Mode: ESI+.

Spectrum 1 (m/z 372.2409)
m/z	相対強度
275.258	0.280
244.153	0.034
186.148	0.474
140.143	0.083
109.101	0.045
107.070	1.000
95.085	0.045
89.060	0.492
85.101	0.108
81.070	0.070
Ion formula C16H38NO6S+; adduct and structure open. Estimated probability 0.90. Retention time: 284 s.
Peak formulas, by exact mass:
m/z 81.070 C6H9+
m/z 85.101 C6H13+
m/z 89.060 C4H9O2+
m/z 95.085 C7H11+
m/z 107.070 C4H11O3+
m/z 109.101 C8H13+
m/z 186.148 C10H20NO2+
m/z 275.258 C16H35O3+ (H3NO3S lost)

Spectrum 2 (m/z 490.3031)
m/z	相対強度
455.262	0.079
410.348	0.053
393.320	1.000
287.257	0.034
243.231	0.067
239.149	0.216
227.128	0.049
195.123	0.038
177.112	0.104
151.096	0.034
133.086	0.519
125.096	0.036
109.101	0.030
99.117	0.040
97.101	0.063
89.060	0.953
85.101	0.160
Ion C21H48NO9S+, likely [M+NH4]+ of C21H44O9S; structure open. Class: Organic sulfuric acids and derivatives. Estimated probability 0.95. Retention time: 286 s.
Possible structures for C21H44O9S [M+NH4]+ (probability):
CCCCCCCCCCCOCCOCCOCCOCCOCCOS(=O)(=O)O (in silico) (19%)
other (81%)
Peak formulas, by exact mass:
m/z 85.101 C6H13+
m/z 89.060 C4H9O2+
m/z 97.101 C7H13+
m/z 99.117 C7H15+
m/z 133.086 C6H13O3+
m/z 177.112 C8H17O4+
m/z 227.128 C12H19O4+
m/z 239.149 C10H23O6+
m/z 243.231 C15H31O2+
m/z 393.320 C21H45O6+ (H3NO3S lost)

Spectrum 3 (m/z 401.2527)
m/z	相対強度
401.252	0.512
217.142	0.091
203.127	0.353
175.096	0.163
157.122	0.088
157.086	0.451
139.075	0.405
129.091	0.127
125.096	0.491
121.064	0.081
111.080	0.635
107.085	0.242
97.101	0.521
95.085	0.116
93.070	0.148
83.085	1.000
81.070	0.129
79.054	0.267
Level 4: C21H36O7 | [M+H]+. Retention time: 288 s.
Peak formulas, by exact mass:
m/z 79.054 C6H7+
m/z 81.070 C6H9+
m/z 83.085 C6H11+
m/z 93.070 C7H9+
m/z 95.085 C7H11+
m/z 97.101 C7H13+
m/z 107.085 C8H11+
m/z 111.080 C7H11O+
m/z 121.064 C8H9O+
m/z 125.096 C8H13O+
m/z 129.091 C7H13O2+
m/z 139.075 C8H11O2+
m/z 157.086 C8H13O3+
m/z 157.122 C9H17O2+
m/z 175.096 C8H15O4+
m/z 203.127 C10H19O4+
m/z 217.142 C11H21O4+
m/z 401.252 precursor

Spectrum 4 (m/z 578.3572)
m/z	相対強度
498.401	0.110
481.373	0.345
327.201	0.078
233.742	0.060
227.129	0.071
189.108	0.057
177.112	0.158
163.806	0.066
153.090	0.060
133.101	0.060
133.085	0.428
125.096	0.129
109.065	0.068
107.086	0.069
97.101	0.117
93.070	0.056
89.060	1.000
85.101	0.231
Ion C25H56NO11S+, likely [M+NH4]+ of C25H52O11S; structure open. Estimated probability 0.91. Retention time: 289 s.
Possible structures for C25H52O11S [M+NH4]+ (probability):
CCCCCCCCCCCOCCOCCOCCOCCOCCOCCOCCOS(=O)(=O)O (52%)
other (48%)
Peak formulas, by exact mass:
m/z 85.101 C6H13+
m/z 89.060 C4H9O2+
m/z 93.070 C7H9+
m/z 97.101 C7H13+
m/z 107.086 C8H11+
m/z 109.065 C7H9O+
m/z 125.096 C8H13O+
m/z 133.085 C6H13O3+
m/z 133.101 C10H13+
m/z 153.090 C9H13O2+
m/z 177.112 C8H17O4+
m/z 327.201 C14H31O8+
m/z 481.373 C25H53O8+ (H3NO3S lost)

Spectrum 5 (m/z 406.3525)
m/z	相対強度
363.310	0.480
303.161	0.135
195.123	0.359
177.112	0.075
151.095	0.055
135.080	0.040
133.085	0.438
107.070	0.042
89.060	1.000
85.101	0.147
Ion formula C22H48NO5+; adduct and structure open. Estimated probability 0.99. Retention time: 301 s.
Peak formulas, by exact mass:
m/z 85.101 C6H13+
m/z 107.070 C4H11O3+
m/z 151.095 C6H15O4+
m/z 195.123 C8H19O5+
m/z 363.310 C20H43O5+ (C2H5N lost)

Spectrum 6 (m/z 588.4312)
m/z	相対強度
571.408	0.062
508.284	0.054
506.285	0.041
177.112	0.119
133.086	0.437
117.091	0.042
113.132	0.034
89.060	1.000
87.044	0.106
Ion C28H62NO11+, likely [M+NH4]+ of C28H58O11; structure open. Estimated probability 0.95. Retention time: 312 s.
Possible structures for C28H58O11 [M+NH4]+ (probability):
CCCCCCCCOCCOCCOCCOCCOCCOCCOCCOCCOCCOCCO (35%)
CCCCC(CC)COCCOCCOCCOCCOCCOCCOCCOCCOCCOCCO (7%)
other (58%)
Peak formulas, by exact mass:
m/z 87.044 C4H7O2+
m/z 89.060 C4H9O2+
m/z 117.091 C6H13O2+
m/z 133.086 C6H13O3+
m/z 177.112 C8H17O4+

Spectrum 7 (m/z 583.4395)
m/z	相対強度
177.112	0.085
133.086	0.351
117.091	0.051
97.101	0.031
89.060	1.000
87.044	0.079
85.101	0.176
Polidocanol, CCCCCCCCCCCCOCCOCCOCCOCCOCCOCCOCCOCCOCCO or a close isomer (C30H62O10, [M+H]+). Estimated probability 0.92. Retention time: 320 s.
Possible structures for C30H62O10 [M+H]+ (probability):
Polidocanol, CCCCCCCCCCCCOCCOCCOCCOCCOCCOCCOCCOCCOCCO (41%)
other (59%)
Peak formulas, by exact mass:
m/z 85.101 C6H13+
m/z 87.044 C4H7O2+
m/z 89.060 C4H9O2+
m/z 117.091 C6H13O2+
m/z 133.086 C6H13O3+
m/z 177.112 C8H17O4+

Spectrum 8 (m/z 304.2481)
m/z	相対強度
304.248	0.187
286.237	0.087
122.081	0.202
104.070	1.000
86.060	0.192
Ion C16H34NO4+, likely [M+H]+ of C16H33NO4; structure open. Estimated probability 0.97. Retention time: 326 s.
Possible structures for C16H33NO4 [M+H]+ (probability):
[2-amino-3-hydroxy-2-(hydroxymethyl)propyl] dodecanoate, CCCCCCCCCCCC(=O)OCC(N)(CO)CO (13%)
N-[1,3-dihydroxy-2-(hydroxymethyl)propan-2-yl]dodecanamide, CCCCCCCCCCCC(=O)NC(CO)(CO)CO (4%)
other (83%)
Peak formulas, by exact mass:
m/z 86.060 C4H8NO+
m/z 104.070 C4H10NO2+
m/z 122.081 C4H12NO3+
m/z 286.237 C16H32NO3+ (H2O lost)
m/z 304.248 precursor

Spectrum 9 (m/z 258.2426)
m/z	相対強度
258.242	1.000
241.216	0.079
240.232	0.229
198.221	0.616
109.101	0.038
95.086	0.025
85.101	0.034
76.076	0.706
C15H31NO2, [M+H]+: Lauric isopropanolamide or an isomer (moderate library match). CCCCCCCCCCCC(=O)NCC(C)O Branching and double-bond position are not determined by this spectrum. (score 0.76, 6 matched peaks). Retention time: 331 s.
Peak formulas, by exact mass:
m/z 76.076 C3H10NO+
m/z 85.101 C6H13+
m/z 95.086 C7H11+
m/z 109.101 C8H13+
m/z 240.232 C15H30NO+ (H2O lost)
m/z 241.216 C15H29O2+ (NH3 lost)
m/z 258.242 precursor

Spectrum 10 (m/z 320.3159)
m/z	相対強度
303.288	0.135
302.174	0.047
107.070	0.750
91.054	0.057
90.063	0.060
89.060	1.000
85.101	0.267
Ion C18H42NO3+, likely [M+NH4]+ of C18H38O3; structure open. Estimated probability 0.93. Retention time: 335 s.
Possible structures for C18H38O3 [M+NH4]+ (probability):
2-(2-tetradecoxyethoxy)ethanol, CCCCCCCCCCCCCCOCCOCCO (25%)
CC(C)CCCCCCCCCCCOCCOCCO (in silico) (4%)
other (71%)
Peak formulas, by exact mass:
m/z 85.101 C6H13+
m/z 107.070 C4H11O3+
m/z 303.288 C18H39O3+ (NH3 lost)

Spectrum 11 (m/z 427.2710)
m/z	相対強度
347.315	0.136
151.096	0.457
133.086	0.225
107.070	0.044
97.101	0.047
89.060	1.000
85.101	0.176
Ion C20H43O7S+, likely [M+H]+ of C20H42O7S; structure open. Estimated probability 0.96. Retention time: 343 s.
Possible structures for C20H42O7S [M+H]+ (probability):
2-[2-(2-tetradecoxyethoxy)ethoxy]ethyl hydrogen sulfate, CCCCCCCCCCCCCCOCCOCCOCCOS(=O)(=O)O (55%)
other (45%)
Peak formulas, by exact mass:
m/z 85.101 C6H13+
m/z 89.060 C4H9O2+
m/z 97.101 C7H13+
m/z 107.070 C4H11O3+
m/z 133.086 C6H13O3+
m/z 151.096 C6H15O4+
m/z 347.315 C20H43O4+ (SO3 lost)

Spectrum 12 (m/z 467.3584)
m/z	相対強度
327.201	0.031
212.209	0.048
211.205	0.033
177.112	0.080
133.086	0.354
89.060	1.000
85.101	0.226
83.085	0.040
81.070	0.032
Ion C24H51O8+, likely [M+H]+ of C24H50O8; structure open. Estimated probability 0.98. Retention time: 352 s.
Possible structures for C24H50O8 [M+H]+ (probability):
CCCCCCCCCCOCCOCCOCCOCCOCCOCCOCCO (47%)
other (53%)
Peak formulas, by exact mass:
m/z 85.101 C6H13+
m/z 89.060 C4H9O2+
m/z 133.086 C6H13O3+
m/z 177.112 C8H17O4+

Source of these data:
Source given for the study: Homo sapiens
Acquired on: Q Exactive
Extract: ethanol
Material: surface swab
Setting: house
Dataset: Homechem LCMS data
